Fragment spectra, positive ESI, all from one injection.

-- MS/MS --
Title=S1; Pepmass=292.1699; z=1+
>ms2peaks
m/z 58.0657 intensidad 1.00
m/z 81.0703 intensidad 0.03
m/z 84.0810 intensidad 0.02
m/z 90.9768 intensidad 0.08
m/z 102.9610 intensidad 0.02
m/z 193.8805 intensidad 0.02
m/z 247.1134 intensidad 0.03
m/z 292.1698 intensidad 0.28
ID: Likely formula C20H21NO ([M+H]+, ion C20H22NO+). RT 167 s.
Possible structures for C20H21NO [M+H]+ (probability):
Cotriptyline, CN(C)CC(=O)C=C1c2ccccc2CCc2ccccc21, p=31%
none of these, p=69%
Peaks:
58.0657 = C3H8N+
292.1698 = C20H22NO+ precursor

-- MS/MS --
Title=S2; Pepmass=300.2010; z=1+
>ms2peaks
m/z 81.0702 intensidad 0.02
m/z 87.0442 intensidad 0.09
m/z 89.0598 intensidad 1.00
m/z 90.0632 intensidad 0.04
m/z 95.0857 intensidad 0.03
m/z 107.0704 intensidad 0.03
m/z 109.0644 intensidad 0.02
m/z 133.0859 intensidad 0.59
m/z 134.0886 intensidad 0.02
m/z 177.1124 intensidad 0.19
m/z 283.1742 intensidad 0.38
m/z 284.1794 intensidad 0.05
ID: [M+NH4]+ of C12H26O7: Hexaethylene glycol, OCCOCCOCCOCCOCCOCCO. Likely class: Organooxygen compounds. RT 189 s.
Possible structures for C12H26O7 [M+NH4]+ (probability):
Hexaethylene glycol, OCCOCCOCCOCCOCCOCCO, p=93%
none of these, p=7%
Peaks:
87.0442 = C4H7O2+
89.0598 = C4H9O2+ (piece *CCOCCO)
133.0859 = C6H13O3+ (piece *CCOCCOCCO)
283.1742 = C12H27O7+ (NH3 lost)

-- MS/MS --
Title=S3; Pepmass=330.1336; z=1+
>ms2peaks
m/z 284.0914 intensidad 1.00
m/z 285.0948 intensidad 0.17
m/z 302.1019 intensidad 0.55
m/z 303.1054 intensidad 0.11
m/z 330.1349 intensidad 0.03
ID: Likely formula C18H19NO5 ([M+H]+, ion C18H20NO5+). RT 167 s.
Peaks:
284.0914 = C16H14NO4+ (C2H6O lost)
302.1019 = C16H16NO5+ (C2H4 lost)
330.1349 = C18H20NO5+ precursor

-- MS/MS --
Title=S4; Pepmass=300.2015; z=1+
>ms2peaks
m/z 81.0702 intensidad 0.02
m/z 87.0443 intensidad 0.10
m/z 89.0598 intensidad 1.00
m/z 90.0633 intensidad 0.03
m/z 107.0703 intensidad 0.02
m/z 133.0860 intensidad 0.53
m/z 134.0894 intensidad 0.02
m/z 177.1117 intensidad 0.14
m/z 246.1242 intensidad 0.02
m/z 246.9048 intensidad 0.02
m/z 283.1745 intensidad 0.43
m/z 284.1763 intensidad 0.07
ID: [M+NH4]+ of C12H26O7: Hexaethylene glycol, OCCOCCOCCOCCOCCOCCO. RT 164 s.
Possible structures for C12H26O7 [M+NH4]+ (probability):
Hexaethylene glycol, OCCOCCOCCOCCOCCOCCO, p=93%
none of these, p=7%
Peaks:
87.0443 = C4H7O2+
89.0598 = C4H9O2+ (piece *CCOCCO)
133.0860 = C6H13O3+ (piece *CCOCCOCCO)
283.1745 = C12H27O7+ (NH3 lost)

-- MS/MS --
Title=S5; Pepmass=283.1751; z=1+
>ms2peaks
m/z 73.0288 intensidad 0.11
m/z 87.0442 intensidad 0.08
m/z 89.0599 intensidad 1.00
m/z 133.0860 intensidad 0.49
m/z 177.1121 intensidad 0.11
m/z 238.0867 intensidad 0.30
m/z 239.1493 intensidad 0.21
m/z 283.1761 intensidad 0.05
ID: Hexaethylene glycol, C12H26O7, [M+H]+, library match (level 2). SMILES OCCOCCOCCOCCOCCOCCO Stereochemistry is not determined. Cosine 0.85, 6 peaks. RT 137 s.
Peaks:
87.0442 = C4H7O2+
89.0599 = C4H9O2+ (piece *CCOCCO)
133.0860 = C6H13O3+ (piece *CCOCCOCCO)
177.1121 = C8H17O4+ (piece *CCOCCOCCOCCO)
239.1493 = C10H23O6+ (C2H4O lost)
283.1761 = C12H27O7+ precursor

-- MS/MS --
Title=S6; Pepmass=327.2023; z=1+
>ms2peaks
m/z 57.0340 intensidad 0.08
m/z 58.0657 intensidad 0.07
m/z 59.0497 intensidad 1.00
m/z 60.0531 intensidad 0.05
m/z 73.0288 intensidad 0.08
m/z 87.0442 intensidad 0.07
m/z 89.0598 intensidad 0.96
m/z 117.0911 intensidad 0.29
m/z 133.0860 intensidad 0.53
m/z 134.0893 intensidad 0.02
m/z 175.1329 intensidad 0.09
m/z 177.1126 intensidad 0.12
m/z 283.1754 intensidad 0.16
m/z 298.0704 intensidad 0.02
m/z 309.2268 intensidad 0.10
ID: [M+H]+ of C14H30O8: heptaethylene glycol, OCCOCCOCCOCCOCCOCCOCCO. Likely class: Organooxygen compounds. RT 144 s.
Possible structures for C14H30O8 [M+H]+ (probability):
heptaethylene glycol, OCCOCCOCCOCCOCCOCCOCCO, p=92%
none of these, p=8%
Peaks:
57.0340 = C3H5O+
59.0497 = C3H7O+
73.0288 = C3H5O2+
87.0442 = C4H7O2+
89.0598 = C4H9O2+ (piece *CCOCCO)
117.0911 = C6H13O2+
133.0860 = C6H13O3+ (piece *CCOCCOCCO)
175.1329 = C9H19O3+
177.1126 = C8H17O4+ (piece *CCOCCOCCOCCO)
283.1754 = C12H27O7+ (C2H4O lost)

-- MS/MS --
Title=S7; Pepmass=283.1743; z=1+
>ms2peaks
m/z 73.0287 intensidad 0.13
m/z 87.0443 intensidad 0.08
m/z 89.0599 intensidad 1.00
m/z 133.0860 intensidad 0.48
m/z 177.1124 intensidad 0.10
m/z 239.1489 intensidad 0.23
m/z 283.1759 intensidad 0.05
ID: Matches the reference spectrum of Hexaethylene glycol. Formula C12H26O7, ion [M+H]+, structure OCCOCCOCCOCCOCCOCCO. Regioisomers cannot be ruled out by MS2. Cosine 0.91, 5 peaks. RT 159 s.
Peaks:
87.0443 = C4H7O2+
89.0599 = C4H9O2+ (piece *CCOCCO)
133.0860 = C6H13O3+ (piece *CCOCCOCCO)
177.1124 = C8H17O4+ (piece *CCOCCOCCOCCO)
239.1489 = C10H23O6+ (C2H4O lost)
283.1759 = C12H27O7+ precursor

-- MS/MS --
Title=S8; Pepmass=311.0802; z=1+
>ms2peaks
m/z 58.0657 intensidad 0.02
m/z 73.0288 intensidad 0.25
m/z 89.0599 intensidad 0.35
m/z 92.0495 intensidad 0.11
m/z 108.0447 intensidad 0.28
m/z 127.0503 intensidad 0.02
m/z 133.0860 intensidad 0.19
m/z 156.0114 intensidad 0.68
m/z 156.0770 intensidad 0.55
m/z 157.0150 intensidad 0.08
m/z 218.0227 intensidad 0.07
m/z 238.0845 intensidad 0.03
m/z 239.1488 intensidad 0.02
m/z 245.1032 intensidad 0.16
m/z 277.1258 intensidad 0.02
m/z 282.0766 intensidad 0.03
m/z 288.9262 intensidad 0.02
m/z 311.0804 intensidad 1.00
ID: Tentative: Sulfadimethoxine (C12H14N4O4S, [M+H]+), COc1cc(NS(=O)(=O)c2ccc(N)cc2)nc(OC)n1, or a close isomer. Could also be Sulfadoxine (COc1ncnc(NS(=O)(=O)c2ccc(N)cc2)c1OC). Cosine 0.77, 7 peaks. RT 168 s.
Peaks:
92.0495 = C6H6N+
108.0447 = C6H6NO+
127.0503 = C5H7N2O2+
156.0114 = C6H6NO2S+
156.0770 = C6H10N3O2+
218.0227 = C6H8N3O4S+ (C6H7N lost)
245.1032 = C12H13N4O2+ (H2O2S lost)
311.0804 = C12H15N4O4S+ precursor

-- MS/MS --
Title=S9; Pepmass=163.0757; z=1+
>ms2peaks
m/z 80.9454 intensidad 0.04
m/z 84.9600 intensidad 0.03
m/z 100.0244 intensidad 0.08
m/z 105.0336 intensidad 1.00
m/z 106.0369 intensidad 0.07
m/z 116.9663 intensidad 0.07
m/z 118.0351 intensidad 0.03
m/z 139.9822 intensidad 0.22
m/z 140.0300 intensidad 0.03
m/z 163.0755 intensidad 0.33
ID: Ion formula C10H11O2+; adduct and structure open. May be an in-source fragment. RT 167 s.
Peaks:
105.0336 = C7H5O+ (C3H6O lost)
163.0755 = C10H11O2+ precursor

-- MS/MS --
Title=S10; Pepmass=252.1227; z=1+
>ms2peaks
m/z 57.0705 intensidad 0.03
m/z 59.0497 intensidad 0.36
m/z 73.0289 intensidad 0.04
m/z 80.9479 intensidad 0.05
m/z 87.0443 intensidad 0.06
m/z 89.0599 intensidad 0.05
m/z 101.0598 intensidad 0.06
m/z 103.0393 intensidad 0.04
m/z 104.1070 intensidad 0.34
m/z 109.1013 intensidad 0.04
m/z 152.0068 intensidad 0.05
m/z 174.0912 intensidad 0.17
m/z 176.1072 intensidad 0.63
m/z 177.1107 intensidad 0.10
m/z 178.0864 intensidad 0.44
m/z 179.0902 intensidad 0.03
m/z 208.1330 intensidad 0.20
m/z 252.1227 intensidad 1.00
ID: Likely formula C13H17NO4 ([M+H]+, ion C13H18NO4+). RT 138 s.
Possible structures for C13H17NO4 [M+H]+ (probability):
C=CC1=CC(C(C)(C)C(=O)O)C=CN1C(=O)OC, p=5%
COC(=O)c1c(C=C(C)C(=O)O)c(C)n(C)c1C, p=5%
none of these, p=90%
Peaks:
57.0705 = C4H9+
59.0497 = C3H7O+
73.0289 = C3H5O2+
87.0443 = C4H7O2+
89.0599 = C4H9O2+
101.0598 = C5H9O2+
103.0393 = C4H7O3+
104.1070 = C5H14NO+
109.1013 = C8H13+
174.0912 = C11H12NO+ (C2H6O3 lost)
176.1072 = C11H14NO+ (C2H4O3 lost)
178.0864 = C10H12NO2+ (C3H6O2 lost)
208.1330 = C12H18NO2+ (CO2 lost)
252.1227 = C13H18NO4+ precursor

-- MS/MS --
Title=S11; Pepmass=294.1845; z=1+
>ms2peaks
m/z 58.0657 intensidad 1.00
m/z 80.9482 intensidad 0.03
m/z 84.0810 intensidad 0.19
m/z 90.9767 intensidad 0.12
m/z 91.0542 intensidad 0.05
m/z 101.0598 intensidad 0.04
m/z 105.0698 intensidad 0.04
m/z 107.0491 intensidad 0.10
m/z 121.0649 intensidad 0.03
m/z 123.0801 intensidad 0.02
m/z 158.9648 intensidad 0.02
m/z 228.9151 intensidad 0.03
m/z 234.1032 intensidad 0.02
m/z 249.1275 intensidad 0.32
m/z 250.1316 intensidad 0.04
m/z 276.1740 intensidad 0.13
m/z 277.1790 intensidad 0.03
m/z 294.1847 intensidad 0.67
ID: Likely formula C20H23NO ([M+H]+, ion C20H24NO+). RT 162 s.
Possible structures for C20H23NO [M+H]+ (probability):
CN(C)CCC=C1c2ccccc2CCc2cc(O)ccc21, p=22%
CN(C)CCC=C1c2ccccc2CCc2ccc(O)cc21, p=10%
CN(C)CCC=C1c2ccccc2CCc2c(O)cccc21 (in silico), p=3%
none of these, p=65%
Peaks:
58.0657 = C3H8N+
84.0810 = C5H10N+
91.0542 = C7H7+
105.0698 = C8H9+
107.0491 = C7H7O+
249.1275 = C18H17O+ (C2H7N lost)
276.1740 = C20H22N+ (H2O lost)
294.1847 = C20H24NO+ precursor

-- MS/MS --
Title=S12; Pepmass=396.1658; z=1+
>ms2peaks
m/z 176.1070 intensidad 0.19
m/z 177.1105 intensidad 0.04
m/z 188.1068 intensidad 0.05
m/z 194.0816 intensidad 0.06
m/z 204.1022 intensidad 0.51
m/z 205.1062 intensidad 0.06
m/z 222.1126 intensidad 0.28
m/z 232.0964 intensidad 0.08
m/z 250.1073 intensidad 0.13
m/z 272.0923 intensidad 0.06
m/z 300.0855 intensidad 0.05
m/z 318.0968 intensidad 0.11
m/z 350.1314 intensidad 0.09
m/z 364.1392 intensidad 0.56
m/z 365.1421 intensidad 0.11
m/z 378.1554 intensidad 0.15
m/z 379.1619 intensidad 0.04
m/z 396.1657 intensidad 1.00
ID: Tentative composition C19H26NO8+. Another ion of the same compound would help confirm this. RT 152 s.
Peaks:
176.1070 = C11H14NO+
188.1068 = C12H14NO+
194.0816 = C10H12NO3+
204.1022 = C12H14NO2+
222.1126 = C12H16NO3+
232.0964 = C13H14NO3+
250.1073 = C13H16NO4+
300.0855 = C16H14NO5+ (C3H12O3 lost)
318.0968 = C16H16NO6+ (C3H10O2 lost)
364.1392 = C18H22NO7+ (CH4O lost)
378.1554 = C19H24NO7+ (H2O lost)
396.1657 = C19H26NO8+ precursor

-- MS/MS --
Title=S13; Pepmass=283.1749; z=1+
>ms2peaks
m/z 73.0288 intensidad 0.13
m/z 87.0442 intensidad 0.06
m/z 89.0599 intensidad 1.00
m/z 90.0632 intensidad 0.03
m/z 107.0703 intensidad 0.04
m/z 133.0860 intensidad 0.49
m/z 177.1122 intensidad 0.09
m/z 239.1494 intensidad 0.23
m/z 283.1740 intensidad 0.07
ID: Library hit: Hexaethylene glycol; C12H26O7; [M+H]+; OCCOCCOCCOCCOCCOCCO. Stereochemistry is not determined. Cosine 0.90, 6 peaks. RT 148 s.
Peaks:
87.0442 = C4H7O2+
89.0599 = C4H9O2+ (piece *CCOCCO)
133.0860 = C6H13O3+ (piece *CCOCCOCCO)
177.1122 = C8H17O4+ (piece *CCOCCOCCOCCO)
239.1494 = C10H23O6+ (C2H4O lost)
283.1740 = C12H27O7+ precursor

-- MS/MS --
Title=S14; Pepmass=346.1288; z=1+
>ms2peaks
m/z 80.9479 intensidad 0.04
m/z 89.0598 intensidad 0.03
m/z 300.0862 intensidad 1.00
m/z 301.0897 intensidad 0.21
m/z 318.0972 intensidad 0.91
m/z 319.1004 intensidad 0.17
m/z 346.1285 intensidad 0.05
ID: Likely formula C18H19NO6 ([M+H]+, ion C18H20NO6+). RT 152 s.
Peaks:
300.0862 = C16H14NO5+ (C2H6O lost)
318.0972 = C16H16NO6+ (C2H4 lost)
346.1285 = C18H20NO6+ precursor

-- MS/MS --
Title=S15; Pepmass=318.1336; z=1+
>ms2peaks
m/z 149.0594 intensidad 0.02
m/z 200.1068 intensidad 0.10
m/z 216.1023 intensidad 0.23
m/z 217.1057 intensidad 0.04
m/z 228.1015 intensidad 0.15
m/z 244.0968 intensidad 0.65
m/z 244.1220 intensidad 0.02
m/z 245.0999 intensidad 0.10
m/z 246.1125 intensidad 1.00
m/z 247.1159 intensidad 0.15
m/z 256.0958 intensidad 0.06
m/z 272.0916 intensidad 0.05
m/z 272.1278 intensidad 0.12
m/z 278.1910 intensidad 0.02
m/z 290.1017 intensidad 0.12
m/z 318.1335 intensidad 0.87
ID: Likely formula C17H19NO5 ([M+H]+, ion C17H20NO5+). RT 181 s.
Peaks:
200.1068 = C13H14NO+
216.1023 = C13H14NO2+
228.1015 = C14H14NO2+ (C3H6O3 lost)
244.0968 = C14H14NO3+ (C3H6O2 lost)
246.1125 = C14H16NO3+ (C3H4O2 lost)
256.0958 = C15H14NO3+ (C2H6O2 lost)
272.0916 = C15H14NO4+ (C2H6O lost)
272.1278 = C16H18NO3+ (CH2O2 lost)
290.1017 = C15H16NO5+ (C2H4 lost)
318.1335 = C17H20NO5+ precursor

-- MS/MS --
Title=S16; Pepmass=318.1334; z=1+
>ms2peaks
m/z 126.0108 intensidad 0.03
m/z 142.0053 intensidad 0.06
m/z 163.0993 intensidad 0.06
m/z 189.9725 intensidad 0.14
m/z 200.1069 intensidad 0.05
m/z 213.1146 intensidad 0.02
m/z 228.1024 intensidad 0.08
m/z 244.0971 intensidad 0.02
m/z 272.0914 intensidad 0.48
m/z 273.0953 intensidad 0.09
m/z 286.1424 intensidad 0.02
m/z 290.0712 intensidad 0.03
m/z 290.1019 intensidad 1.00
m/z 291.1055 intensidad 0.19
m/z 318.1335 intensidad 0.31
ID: Precursor ion composition C17H20NO5+; no structure assigned. RT 158 s.
Peaks:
200.1069 = C13H14NO+
228.1024 = C14H14NO2+ (C3H6O3 lost)
272.0914 = C15H14NO4+ (C2H6O lost)
290.1019 = C15H16NO5+ (C2H4 lost)
318.1335 = C17H20NO5+ precursor

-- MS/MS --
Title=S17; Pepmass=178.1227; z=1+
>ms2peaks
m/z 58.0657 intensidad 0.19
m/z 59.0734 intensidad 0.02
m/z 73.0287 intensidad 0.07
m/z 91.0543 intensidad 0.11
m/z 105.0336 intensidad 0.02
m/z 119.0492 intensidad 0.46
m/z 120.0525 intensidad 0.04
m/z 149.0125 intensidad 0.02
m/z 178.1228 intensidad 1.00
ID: Ion formula C11H16NO+; adduct and structure open. RT 174 s.
Possible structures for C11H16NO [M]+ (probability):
(3-formylphenyl)methyl-trimethylazanium, C[N+](C)(C)Cc1cccc(C=O)c1, p=34%
(2-formylphenyl)methyl-trimethylazanium, C[N+](C)(C)Cc1ccccc1C=O, p=27%
trimethyl(phenacyl)azanium, C[N+](C)(C)CC(=O)c1ccccc1, p=16%
(4-formylphenyl)methyl-trimethylazanium, C[N+](C)(C)Cc1ccc(C=O)cc1, p=4%
none of these, p=19%
Peaks:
58.0657 = C3H8N+
91.0543 = C7H7+ (C4H9NO lost)
119.0492 = C8H7O+ (C3H9N lost)
178.1228 = C11H16NO+ precursor

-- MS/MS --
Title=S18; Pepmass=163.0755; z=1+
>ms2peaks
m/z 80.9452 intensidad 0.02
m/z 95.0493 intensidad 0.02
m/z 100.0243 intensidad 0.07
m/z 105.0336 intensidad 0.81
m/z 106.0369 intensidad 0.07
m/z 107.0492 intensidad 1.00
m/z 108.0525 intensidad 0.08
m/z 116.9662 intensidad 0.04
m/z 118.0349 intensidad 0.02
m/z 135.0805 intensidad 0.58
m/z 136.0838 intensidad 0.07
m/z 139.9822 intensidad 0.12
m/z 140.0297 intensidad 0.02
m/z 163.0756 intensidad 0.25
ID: Ion formula C10H11O2+; adduct and structure open. May be an in-source fragment. RT 182 s.
Peaks:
105.0336 = C7H5O+ (C3H6O lost)
107.0492 = C7H7O+ (C3H4O lost)
135.0805 = C9H11O+ (CO lost)
163.0756 = C10H11O2+ precursor

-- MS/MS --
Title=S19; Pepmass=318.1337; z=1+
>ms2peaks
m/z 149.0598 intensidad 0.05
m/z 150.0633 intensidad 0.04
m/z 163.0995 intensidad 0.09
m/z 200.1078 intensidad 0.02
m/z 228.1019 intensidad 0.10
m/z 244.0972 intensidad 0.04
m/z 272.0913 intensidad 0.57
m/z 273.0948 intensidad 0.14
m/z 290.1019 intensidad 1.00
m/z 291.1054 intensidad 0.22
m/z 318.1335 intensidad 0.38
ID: Likely formula C17H19NO5 ([M+H]+, ion C17H20NO5+). RT 145 s.
Peaks:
149.0598 = C9H9O2+
228.1019 = C14H14NO2+ (C3H6O3 lost)
244.0972 = C14H14NO3+ (C3H6O2 lost)
272.0913 = C15H14NO4+ (C2H6O lost)
290.1019 = C15H16NO5+ (C2H4 lost)
318.1335 = C17H20NO5+ precursor

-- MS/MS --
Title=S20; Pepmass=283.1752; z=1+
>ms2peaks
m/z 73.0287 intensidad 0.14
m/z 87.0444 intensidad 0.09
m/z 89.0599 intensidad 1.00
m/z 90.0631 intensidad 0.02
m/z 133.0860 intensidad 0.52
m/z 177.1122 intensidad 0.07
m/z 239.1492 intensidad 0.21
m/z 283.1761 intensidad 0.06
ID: Level 2: Hexaethylene glycol | C12H26O7 | [M+H]+ | OCCOCCOCCOCCOCCOCCO Stereochemistry is not determined. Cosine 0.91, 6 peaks. RT 169 s.
Peaks:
87.0444 = C4H7O2+
89.0599 = C4H9O2+ (piece *CCOCCO)
133.0860 = C6H13O3+ (piece *CCOCCOCCO)
177.1122 = C8H17O4+ (piece *CCOCCOCCOCCO)
239.1492 = C10H23O6+ (C2H4O lost)
283.1761 = C12H27O7+ precursor

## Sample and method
Species: Homo sapiens
Mass spectrometer: Q Exactive
Run type: standard
Method: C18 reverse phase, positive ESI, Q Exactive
Extract: ethanol-water (9:1)
